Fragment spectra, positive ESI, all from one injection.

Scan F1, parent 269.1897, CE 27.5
93.070,28 (C7H9+ loss of C12H16O);95.086,20 (C7H11+ loss of C12H14O);105.070,20 (C8H9+ loss of C11H16O);119.086,14 (C9H11+ loss of C10H14O);131.086,16 (C10H11+ loss of C9H14O);143.085,14 (C11H11+ loss of C8H14O);155.086,17 (C12H11+ loss of C7H14O);159.117,17 (C12H15+ loss of C7H10O);169.101,22 (C13H13+ loss of C6H12O);195.117,15 (C15H15+ loss of C4H10O);209.132,16 (C16H17+ loss of C3H8O);211.148,41 (C16H19+ loss of C3H6O);251.179,24 (C19H23+ loss of H2O);269.190,100 (C19H25O+ precursor)
ID: Composition C19H25O+; not identified further. Estimated probability 1.00.
Candidates, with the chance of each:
- CC12CCC(O)CC1=CCC1=C2CCC2(C)C(=O)CCC12 as [M+H-H2O]+ 14%
- CC12CCC3C(C=CC4=CC=CCC43C)C1CCC2=O as [M+H]+ 13%
- not listed 73%

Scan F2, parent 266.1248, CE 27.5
119.035,5 (C5H3N4+ loss of C6H13NO3);136.062,91 (C5H6N5+ loss of C6H10O3);137.046,3;138.055,5 (C7H8NO2+ loss of C4H8N4O);145.051,2;150.055,3;162.077,100 (C7H8N5+ loss of C4H8O3);168.066,13 (C8H10NO3+ loss of C3H6N4);192.089,3;223.074,7;238.094,3;248.114,34 (C11H14N5O2+ loss of H2O);251.070,8;266.124,25 (C11H16N5O3+ precursor)
ID: Ion C11H16N5O3+, likely [M+H]+ of C11H15N5O3; structure open. Estimated probability 0.93.

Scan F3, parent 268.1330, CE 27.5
165.070,3;180.093,3;189.070,4 (C15H9+ loss of C2H9NO2);190.078,14 (C15H10+•);191.085,100 (C15H11+ loss of C2H7NO2);192.089,3;205.101,2;208.088,7;218.073,2;219.080,74 (C16H11O+ loss of CH7NO);220.088,11 (C16H12O+•);236.083,17 (C16H12O2+•);251.107,81 (C17H15O2+ loss of NH3);268.133,7 (C17H18NO2+ precursor)
ID: 1-methoxy-5,6,6a,7-tetrahydro-4H-dibenzo[de,g]quinolin-2-ol, C17H17NO2, [M+H]+, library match (level 2). SMILES COc1c(O)cc2c3c1-c1ccccc1CC3NCC2.

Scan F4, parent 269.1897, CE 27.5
85.065,12 (C5H9O+ loss of C14H16);91.055,17 (C7H7+ loss of C12H18O);93.070,44 (C7H9+ loss of C12H16O);95.086,12 (C7H11+ loss of C12H14O);105.070,14 (C8H9+ loss of C11H16O);119.086,15 (C9H11+ loss of C10H14O);131.086,17 (C10H11+ loss of C9H14O);155.085,14 (C12H11+ loss of C7H14O);159.117,15 (C12H15+ loss of C7H10O);169.101,20 (C13H13+ loss of C6H12O);183.117,13 (C14H15+ loss of C5H10O);211.148,47 (C16H19+ loss of C3H6O);251.179,14 (C19H23+ loss of H2O);269.190,100 (C19H25O+ precursor)
ID: Composition C19H25O+; not identified further. Estimated probability 1.00.
Candidates, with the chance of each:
- CC12CCC(O)CC1=CCC1=C2CCC2(C)C(=O)CCC12 as [M+H-H2O]+ 14%
- CC12CCC3C(C=CC4=CC=CCC43C)C1CCC2=O as [M+H]+ 13%
- not listed 73%

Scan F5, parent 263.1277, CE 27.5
91.055,30 (C7H7+ loss of C8H12O4);105.070,34 (C8H9+ loss of C7H10O4);119.086,31 (C9H11+ loss of C6H8O4);131.085,44 (C10H11+ loss of C5H8O4);143.085,33 (C11H11+ loss of C4H8O4);159.080,54 (C11H11O+ loss of C4H8O3);171.117,28 (C13H15+ loss of C2H4O4);187.075,98 (C12H11O2+ loss of C3H8O2);199.112,87 (C14H15O+ loss of CH2O2 + H2O);205.086,41 (C12H13O3+ loss of C3H6O);217.122,49 (C14H17O2+ loss of CH2O2);227.107,100 (C15H15O2+ loss of 2 H2O);245.117,98 (C15H17O3+ loss of H2O);263.127,36 (C15H19O4+ precursor)
ID: Composition C15H19O4+; not identified further. Estimated probability 1.00.

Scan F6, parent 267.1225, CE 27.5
81.034,20 (C5H5O+ loss of C9H14O4);105.070,24 (C8H9+ loss of C6H10O5);132.057,7;133.065,18 (C9H9O+ loss of C5H10O4);146.036,35 (C9H6O2+•);152.057,10;161.060,32 (C10H9O2+ loss of C4H10O3);163.039,9 (C9H7O3+ loss of C5H12O2);178.063,100 (C10H10O3+•);179.086,11;191.070,9 (C11H11O3+ loss of C3H8O2);193.086,39 (C11H13O3+ loss of C3H6O2);207.081,11;235.075,13
ID: Composition C14H19O5+; not identified further. Estimated probability 0.99.

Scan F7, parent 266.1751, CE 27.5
91.055,20 (C7H7+ loss of C8H17NO3);105.070,29 (C8H9+ loss of C7H15NO3);117.070,17 (C9H9+ loss of C6H15NO3);119.086,30 (C9H11+ loss of C6H13NO3);129.070,21 (C10H9+ loss of C5H15NO3);143.086,23 (C11H11+ loss of C4H13NO3);145.101,60 (C11H13+ loss of C4H11NO3);161.096,35 (C11H13O+ loss of C4H11NO2);175.075,30;185.133,100 (C14H17+ loss of CH7NO3);189.127,26 (C13H17O+ loss of C2H7NO2);213.127,17 (C15H17O+ loss of 2 H2O + NH3);231.138,51 (C15H19O2+ loss of H2O + NH3);237.040,25
ID: Ion C15H24NO3+, likely [M+NH4]+ of C15H20O3; structure open. Likely class: Prenol lipids. Estimated probability 0.97.
Candidates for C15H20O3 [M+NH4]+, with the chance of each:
- parthenolide, C=C1C(=O)OC2C1CCC(C)=CCCC1(C)OC21 28%
- C=C1C(=O)OC2CC(C)C(CCC(C)=O)=CCC12 4%
- not listed 68%

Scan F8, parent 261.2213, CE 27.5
67.055,48 (C5H7+ loss of C13H22O);79.055,62 (C6H7+ loss of C12H22O);81.071,56 (C6H9+ loss of C12H20O);91.055,33 (C7H7+ loss of C11H22O);93.070,85 (C7H9+ loss of C11H20O);95.086,44 (C7H11+ loss of C11H18O);107.086,56 (C8H11+ loss of C10H18O);121.101,50 (C9H13+ loss of C9H16O);135.117,38 (C10H15+ loss of C8H14O);145.101,24 (C11H13+ loss of C7H16O);149.132,31 (C11H17+ loss of C7H12O);163.148,23 (C12H19+ loss of C6H10O);243.211,40 (C18H27+ loss of H2O);261.221,100 (C18H29O+ precursor)
ID: Composition C18H29O+; not identified further. Estimated probability 1.00.

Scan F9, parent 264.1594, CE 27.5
55.019,4;67.055,3;69.071,10 (C5H9+ loss of C10H13NO3);79.055,14 (C6H7+ loss of C9H15NO3);91.055,13 (C7H7+ loss of C8H15NO3);97.065,100 (C6H9O+ loss of C9H13NO2);119.049,9 (C8H7O+ loss of C7H15NO2);137.060,69 (C8H9O2+ loss of C7H13NO);147.044,7 (C9H7O2+ loss of C6H15NO);189.091,13 (C12H13O2+ loss of C3H9NO);215.107,4 (C14H15O2+ loss of CH7NO);233.117,53 (C14H17O3+ loss of CH5N);247.133,9 (C15H19O3+ loss of NH3);264.159,46 (C15H22NO3+ precursor)
ID: Composition C15H22NO3+; not identified further. Estimated probability 1.00.

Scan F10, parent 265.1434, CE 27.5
69.034,43;91.055,53 (C7H7+ loss of C8H14O4);95.050,47 (C6H7O+ loss of C9H14O3);105.070,75 (C8H9+ loss of C7H12O4);119.086,100 (C9H11+ loss of C6H10O4);121.065,59 (C8H9O+ loss of C7H12O3);131.086,47 (C10H11+ loss of C5H10O4);135.080,86 (C9H11O+ loss of C6H10O3);147.080,46 (C10H11O+ loss of C5H10O3);159.081,36 (C11H11O+ loss of C4H10O3);159.117,39 (C12H15+ loss of C3H6O4);175.076,60 (C11H11O2+ loss of C4H10O2);203.106,37;265.144,39 (C15H21O4+ precursor)
ID: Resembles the [M+H]+ spectrum of Glechomafuran (Cc1coc2c1CC1OC1(C)CCC1OC1(C)C2, m/z 249.1485); the precursor differs by +O. Ion C15H21O4+, neutral C15H20O4. Treat the relationship as a lead only.

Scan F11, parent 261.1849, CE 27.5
67.055,55 (C5H7+ loss of C12H18O2);79.055,74 (C6H7+ loss of C11H18O2);81.071,65 (C6H9+ loss of C11H16O2);91.055,40 (C7H7+ loss of C10H18O2);93.070,100 (C7H9+ loss of C10H16O2);95.086,58 (C7H11+ loss of C10H14O2);105.070,43 (C8H9+ loss of C9H16O2);107.086,72 (C8H11+ loss of C9H14O2);121.101,61 (C9H13+ loss of C8H12O2);131.086,36 (C10H11+ loss of C7H14O2);135.117,44 (C10H15+ loss of C7H10O2);145.101,49 (C11H13+ loss of C6H12O2);201.164,38 (C15H21+ loss of C2H4O2);243.211,44
ID: Composition C17H25O2+; not identified further. Estimated probability 1.00.

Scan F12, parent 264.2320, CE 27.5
60.045,100 (C2H6NO+);67.055,9 (C5H7+ loss of C12H23NO);69.071,9 (C5H9+ loss of C12H21NO);81.070,45 (C6H9+ loss of C11H21NO);93.070,32 (C7H9+ loss of C10H21NO);95.086,26 (C7H11+ loss of C10H19NO);107.086,18 (C8H11+ loss of C9H19NO);109.101,19 (C8H13+ loss of C9H17NO);121.101,98 (C9H13+ loss of C8H17NO);123.117,9 (C9H15+ loss of C8H15NO);135.117,13 (C10H15+ loss of C7H15NO);149.132,33 (C11H17+ loss of C6H13NO);205.195,42 (C15H25+ loss of C2H5NO);264.232,11 (C17H30NO+ precursor)
ID: Composition C17H30NO+; not identified further. Likely class: Prenol lipids. Estimated probability 1.00.
Candidates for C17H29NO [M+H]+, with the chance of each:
- CC(=O)NC1(C)CCC(C(C)=CC=CC(C)C)CC1 16%
- CC(=O)NC(C)(CCC=C(C)C)C1CC=C(C)CC1 (in silico) 6%
- CC(=O)NC12CCCC(C)(CCC3C1CC3(C)C)C2 4%
- not listed 74%

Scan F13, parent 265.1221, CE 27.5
179.085,13 (C14H11+ loss of C4H6O2);191.085,16 (C15H11+ loss of C3H6O2);203.086,10 (C16H11+ loss of C2H6O2);207.080,13 (C15H11O+ loss of C3H6O);218.073,11 (C16H10O+•);219.081,21 (C16H11O+ loss of C2H6O);221.096,9 (C16H13O+ loss of C2H4O);233.096,9 (C17H13O+ loss of CH4O);234.104,51 (C17H14O+•);235.075,59 (C16H11O2+ loss of C2H6);236.083,10 (C16H12O2+•);249.091,9 (C17H13O2+ loss of CH4);250.099,63 (C17H14O2+•);265.122,100 (C18H17O2+ precursor)
ID: Composition C18H17O2+; not identified further. Estimated probability 1.00.

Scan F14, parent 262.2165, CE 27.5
58.066,10 (C3H8N+);81.071,3 (C6H9+ loss of C11H19NO);93.070,3 (C7H9+ loss of C10H19NO);95.086,3 (C7H11+ loss of C10H17NO);105.070,4 (C8H9+ loss of C9H19NO);107.086,3 (C8H11+ loss of C9H17NO);131.086,4 (C10H11+ loss of C7H17NO);145.101,7 (C11H13+ loss of C6H15NO);159.117,3 (C12H15+ loss of C5H13NO);161.133,3 (C12H17+ loss of C5H11NO);187.148,9 (C14H19+ loss of C3H9NO);205.159,5 (C14H21O+ loss of C3H7N);244.206,6 (C17H26N+ loss of H2O);262.216,100 (C17H28NO+ precursor)
ID: Composition C17H28NO+; not identified further. Estimated probability 0.99.

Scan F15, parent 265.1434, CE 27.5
95.050,27 (C6H7O+ loss of C9H14O3);105.070,46 (C8H9+ loss of C7H12O4);111.044,53 (C6H7O2+ loss of C9H14O2);119.086,29 (C9H11+ loss of C6H10O4);131.086,25 (C10H11+ loss of C5H10O4);133.065,23 (C9H9O+ loss of C6H12O3);147.080,38 (C10H11O+ loss of C5H10O3);159.081,27 (C11H11O+ loss of C4H10O3);175.075,37 (C11H11O2+ loss of C4H10O2);193.086,52 (C11H13O3+ loss of C4H8O);234.104,32;235.075,37;250.099,37;265.144,100 (C15H21O4+ precursor)
ID: Composition C15H21O4+; not identified further. Estimated probability 1.00.

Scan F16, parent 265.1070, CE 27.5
107.049,37 (C7H7O+ loss of C7H10O4);115.055,45 (C9H7+ loss of C5H10O5);117.070,39 (C9H9+ loss of C5H8O5);131.086,36 (C10H11+ loss of C4H6O5);144.057,43 (C10H8O+•);145.065,78 (C10H9O+ loss of C4H8O4);159.080,59 (C11H11O+ loss of C3H6O4);167.070,69 (C9H11O3+ loss of C5H6O2);173.060,73 (C11H9O2+ loss of C3H8O3);187.075,63 (C12H11O2+ loss of C2H6O3);190.062,42 (C11H10O3+•);205.086,100 (C12H13O3+ loss of C2H4O2);219.102,49 (C13H15O3+ loss of CH2O2);247.096,73 (C14H15O4+ loss of H2O)
ID: Composition C14H17O5+; not identified further. Estimated probability 0.99.

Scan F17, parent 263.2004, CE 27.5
67.055,57 (C5H7+ loss of C12H20O2);79.055,42 (C6H7+ loss of C11H20O2);81.071,70 (C6H9+ loss of C11H18O2);93.070,61 (C7H9+ loss of C10H18O2);95.086,81 (C7H11+ loss of C10H16O2);105.070,100 (C8H9+ loss of C9H18O2);107.086,88 (C8H11+ loss of C9H16O2);109.101,62 (C8H13+ loss of C9H14O2);119.086,82 (C9H11+ loss of C8H16O2);121.101,46 (C9H13+ loss of C8H14O2);133.101,55 (C10H13+ loss of C7H14O2);135.117,50 (C10H15+ loss of C7H12O2);147.117,48 (C11H15+ loss of C6H12O2);203.179,100 (C15H23+ loss of C2H4O2)
ID: Composition C17H27O2+; not identified further. Estimated probability 1.00.

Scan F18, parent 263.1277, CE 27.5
91.055,13 (C7H7+ loss of C8H12O4);97.065,24 (C6H9O+ loss of C9H10O3);105.070,14 (C8H9+ loss of C7H10O4);107.086,12 (C8H11+ loss of C7H8O4);135.081,100 (C9H11O+ loss of C6H8O3);187.112,28 (C13H15O+ loss of C2H4O3);199.112,23 (C14H15O+ loss of CH2O2 + H2O);203.107,39 (C13H15O2+ loss of C2H4O2);215.106,22 (C14H15O2+ loss of CH4O2);217.122,18 (C14H17O2+ loss of CH2O2);227.107,18 (C15H15O2+ loss of 2 H2O);233.117,20 (C14H17O3+ loss of CH2O);245.117,63 (C15H17O3+ loss of H2O);263.128,21 (C15H19O4+ precursor)
ID: Composition C15H19O4+; not identified further. Estimated probability 1.00.

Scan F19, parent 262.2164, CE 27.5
60.045,10 (C2H6NO+);70.066,10 (C4H8N+ loss of C13H20O);81.071,22 (C6H9+ loss of C11H19NO);93.070,14 (C7H9+ loss of C10H19NO);95.086,23 (C7H11+ loss of C10H17NO);105.070,18 (C8H9+ loss of C9H19NO);107.086,18 (C8H11+ loss of C9H17NO);109.102,15 (C8H13+ loss of C9H15NO);119.086,20 (C9H11+ loss of C8H17NO);133.101,12 (C10H13+ loss of C7H15NO);145.101,11 (C11H13+ loss of C6H15NO);147.117,26 (C11H15+ loss of C6H13NO);203.180,27 (C15H23+ loss of C2H5NO);262.216,100 (C17H28NO+ precursor)
ID: Composition C17H28NO+; not identified further. Estimated probability 0.95.

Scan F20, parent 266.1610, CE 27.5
61.029,1;71.050,2;81.071,3;94.041,1;119.035,2;136.062,100 (C5H6N5+ loss of C7H14O2);137.046,2;234.135,20 (C11H16N5O+ loss of CH4O);266.161,46 (C12H20N5O2+ precursor)
ID: Ion C12H20N5O2+, likely [M+H]+ of C12H19N5O2; structure open. Estimated probability 0.99.

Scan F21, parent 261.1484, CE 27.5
81.071,24 (C6H9+ loss of C10H12O3);91.055,11 (C7H7+ loss of C9H14O3);93.070,14 (C7H9+ loss of C9H12O3);105.070,12 (C8H9+ loss of C8H12O3);128.062,12 (C10H8+•);131.086,20 (C10H11+ loss of C6H10O3);143.086,27 (C11H11+ loss of C5H10O3);159.081,11 (C11H11O+ loss of C5H10O2);173.133,13 (C13H17+ loss of C3H4O3);183.117,28 (C14H15+ loss of C2H6O3);201.127,30 (C14H17O+ loss of C2H4O2);203.107,14 (C13H15O2+ loss of C3H6O);229.122,100 (C15H17O2+ loss of CH4O);261.149,20 (C16H21O3+ precursor)
ID: Composition C16H21O3+; not identified further. Estimated probability 1.00.

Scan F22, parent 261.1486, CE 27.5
105.070,27 (C8H9+ loss of C8H12O3);128.062,26 (C10H8+•);129.070,33 (C10H9+ loss of C6H12O3);142.078,34 (C11H10+•);143.086,68 (C11H11+ loss of C5H10O3);155.085,34 (C12H11+ loss of C4H10O3);157.101,68 (C12H13+ loss of C4H8O3);168.093,34 (C13H12+•);183.117,68 (C14H15+ loss of C2H6O3);185.133,100;199.112,28 (C14H15O+ loss of C2H6O2);229.122,63 (C15H17O2+ loss of CH4O);231.138,26;261.149,40 (C16H21O3+ precursor)
ID: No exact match. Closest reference: 10,12-dihydroxy-9-methyl-4,13-dimethylene-6-oxatricyclo[7.4.0.0<3,7>]tridecan- 5-one, C=C1C(=O)OC2CC3(C)C(O)CC(O)C(=C)C3CC12 ([M+H-H2O]+ 247.1329), shifted by +14.0157 (+CH2). That gives C16H21O3+. Treat the relationship as a lead only.

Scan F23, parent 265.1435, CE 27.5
91.055,59 (C7H7+ loss of C8H14O4);93.070,56 (C7H9+ loss of C8H12O4);95.050,52 (C6H7O+ loss of C9H14O3);105.070,77 (C8H9+ loss of C7H12O4);119.086,100 (C9H11+ loss of C6H10O4);131.086,67 (C10H11+ loss of C5H10O4);135.081,99 (C9H11O+ loss of C6H10O3);147.080,48 (C10H11O+ loss of C5H10O3);161.096,51 (C11H13O+ loss of C4H8O3);175.076,86 (C11H11O2+ loss of C4H10O2);187.112,50 (C13H15O+ loss of C2H6O3);203.107,57 (C13H15O2+ loss of C2H6O2);247.133,52 (C15H19O3+ loss of H2O);265.144,66 (C15H21O4+ precursor)
ID: Level 4: C15H20O4 | [M+H]+.

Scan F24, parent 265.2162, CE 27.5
55.055,22 (C4H7+);67.055,52 (C5H7+ loss of C12H22O2);69.071,40 (C5H9+ loss of C12H20O2);79.055,38 (C6H7+ loss of C11H22O2);81.071,59 (C6H9+ loss of C11H20O2);93.070,50 (C7H9+ loss of C10H20O2);95.086,100 (C7H11+ loss of C10H18O2);105.070,23 (C8H9+ loss of C9H20O2);107.086,38 (C8H11+ loss of C9H18O2);109.102,74 (C8H13+ loss of C9H16O2);135.117,45 (C10H15+ loss of C7H14O2);149.133,49 (C11H17+ loss of C6H12O2);205.195,45 (C15H25+ loss of C2H4O2);209.132,30
ID: Composition C17H29O2+; not identified further. Likely class: Fatty Acyls. Estimated probability 1.00.

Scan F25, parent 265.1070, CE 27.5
91.055,40 (C7H7+ loss of C7H10O5);115.054,37 (C9H7+ loss of C5H10O5);117.070,44 (C9H9+ loss of C5H8O5);129.070,34 (C10H9+ loss of C4H8O5);131.085,50 (C10H11+ loss of C4H6O5);145.065,64 (C10H9O+ loss of C4H8O4);159.081,55 (C11H11O+ loss of C3H6O4);167.070,75 (C9H11O3+ loss of C5H6O2);173.060,76 (C11H9O2+ loss of C3H8O3);187.075,69 (C12H11O2+ loss of C2H6O3);190.063,42 (C11H10O3+•);205.086,100 (C12H13O3+ loss of C2H4O2);219.102,40 (C13H15O3+ loss of CH2O2);247.097,70 (C14H15O4+ loss of H2O)
ID: Composition C14H17O5+; not identified further. Estimated probability 0.99.
Candidates, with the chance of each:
- COc1cc(C2OCC3C(O)OCC23)cc(OC)c1O as [M+H-H2O]+ 37%
- COC(=O)C=CC=Cc1cc(OC)c(O)c(OC)c1 as [M+H]+ 3%
- not listed 60%

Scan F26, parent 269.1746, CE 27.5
55.055,20 (C4H7+);57.034,33 (C3H5O+);67.055,74 (C5H7+);69.071,26 (C5H9+);79.055,41 (C6H7+ loss of C9H18O4);81.071,100 (C6H9+ loss of C9H16O4);83.086,19 (C6H11+ loss of C9H14O4);91.055,25 (C7H7+ loss of C8H18O4);93.070,70 (C7H9+ loss of C8H16O4);95.086,26 (C7H11+ loss of C8H14O4);107.086,36 (C8H11+ loss of C7H14O4);149.133,39 (C11H17+ loss of C4H8O4);159.117,20 (C12H15+ loss of C3H10O4);269.174,47 (C15H25O4+ precursor)
ID: Composition C15H25O4+; not identified further. Estimated probability 1.00.

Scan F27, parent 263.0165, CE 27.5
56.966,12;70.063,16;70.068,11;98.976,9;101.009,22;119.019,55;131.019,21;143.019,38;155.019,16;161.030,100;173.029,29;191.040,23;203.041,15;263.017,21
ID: No annotation.

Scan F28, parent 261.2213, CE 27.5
67.055,47 (C5H7+ loss of C13H22O);79.055,61 (C6H7+ loss of C12H22O);81.071,53 (C6H9+ loss of C12H20O);91.055,33 (C7H7+ loss of C11H22O);93.070,83 (C7H9+ loss of C11H20O);95.086,39 (C7H11+ loss of C11H18O);105.070,22 (C8H9+ loss of C10H20O);107.086,54 (C8H11+ loss of C10H18O);119.086,19 (C9H11+ loss of C9H18O);121.101,48 (C9H13+ loss of C9H16O);135.117,36 (C10H15+ loss of C8H14O);149.133,29 (C11H17+ loss of C7H12O);243.211,34 (C18H27+ loss of H2O);261.222,100 (C18H29O+ precursor)
ID: Composition C18H29O+; not identified further. Estimated probability 1.00.

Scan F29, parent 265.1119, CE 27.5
56.966,22;69.034,8 (C4H5O+ loss of C8H12N4S);81.045,13 (C4H5N2+ loss of C8H12N2OS);85.029,10;91.055,5 (C7H7+ loss of C5H10N4OS);97.029,6;98.976,17;116.986,12;119.086,6 (C9H11+ loss of C3H6N4OS);122.072,100 (C6H8N3+ loss of C6H9NOS);134.997,8;144.048,28 (C6H10NOS+ loss of C6H7N3);155.047,9;163.027,6
ID: Composition C12H17N4OS+; not identified further. Likely class: Diazines. Estimated probability 0.98.

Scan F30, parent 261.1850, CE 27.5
67.055,25 (C5H7+ loss of C12H18O2);79.055,29 (C6H7+ loss of C11H18O2);81.071,33 (C6H9+ loss of C11H16O2);91.055,33 (C7H7+ loss of C10H18O2);93.070,46 (C7H9+ loss of C10H16O2);95.086,56 (C7H11+ loss of C10H14O2);105.070,54 (C8H9+ loss of C9H16O2);107.086,45 (C8H11+ loss of C9H14O2);119.086,22 (C9H11+ loss of C8H14O2);131.086,43 (C10H11+ loss of C7H14O2);133.101,29 (C10H13+ loss of C7H12O2);145.101,75 (C11H13+ loss of C6H12O2);159.117,39 (C12H15+ loss of C5H10O2);201.164,100 (C15H21+ loss of C2H4O2)
ID: Composition C17H25O2+; not identified further. Likely class: Prenol lipids. Estimated probability 1.00.

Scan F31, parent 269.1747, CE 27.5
81.071,32 (C6H9+ loss of C9H16O4);91.055,17 (C7H7+ loss of C8H18O4);93.070,22 (C7H9+ loss of C8H16O4);105.070,26 (C8H9+ loss of C7H16O4);107.050,100 (C7H7O+ loss of C8H18O3);107.086,23 (C8H11+ loss of C7H14O4);119.086,19 (C9H11+ loss of C6H14O4);137.059,20 (C8H9O2+ loss of C7H16O2);152.057,36;153.061,26;175.112,20 (C12H15O+ loss of C3H10O3);215.143,17 (C15H19O+ loss of 3 H2O);233.154,22 (C15H21O2+ loss of 2 H2O);251.164,23 (C15H23O3+ loss of H2O)
ID: Composition C15H25O4+; not identified further. Estimated probability 1.00.

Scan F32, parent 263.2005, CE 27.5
67.055,31 (C5H7+ loss of C12H20O2);81.071,37 (C6H9+ loss of C11H18O2);93.070,34 (C7H9+ loss of C10H18O2);95.086,42 (C7H11+ loss of C10H16O2);105.070,77 (C8H9+ loss of C9H18O2);107.086,41 (C8H11+ loss of C9H16O2);109.102,43 (C8H13+ loss of C9H14O2);119.086,100 (C9H11+ loss of C8H16O2);121.102,47 (C9H13+ loss of C8H14O2);133.101,77 (C10H13+ loss of C7H14O2);147.117,86 (C11H15+ loss of C6H12O2);161.133,38 (C12H17+ loss of C5H10O2);203.180,34 (C15H23+ loss of C2H4O2);263.201,33 (C17H27O2+ precursor)
ID: Composition C17H27O2+; not identified further. Likely class: Prenol lipids. Estimated probability 1.00.

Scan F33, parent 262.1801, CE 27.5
86.061,23 (C4H8NO+ loss of C12H16O);100.040,15 (C4H6NO2+ loss of C12H18);105.070,29 (C8H9+ loss of C8H15NO2);119.086,33 (C9H11+ loss of C7H13NO2);133.101,12 (C10H13+ loss of C6H11NO2);143.085,26 (C11H11+ loss of C5H13NO2);147.117,43 (C11H15+ loss of C5H9NO2);157.101,21 (C12H13+ loss of C4H11NO2);185.132,100 (C14H17+ loss of C2H7NO2);202.159,29 (C14H20N+ loss of C2H4O2);203.143,57 (C14H19O+ loss of C2H5NO);220.169,68 (C14H22NO+ loss of C2H2O);244.170,28 (C16H22NO+ loss of H2O);262.180,95 (C16H24NO2+ precursor)
ID: Composition C16H24NO2+; not identified further. Estimated probability 0.98.

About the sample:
Organism listed for the study: Liriodendron chinense
Acquired on: Q Exactive
Title: Reference metabolome of Liriodendron chinense, several tissues, redundant spectra removed
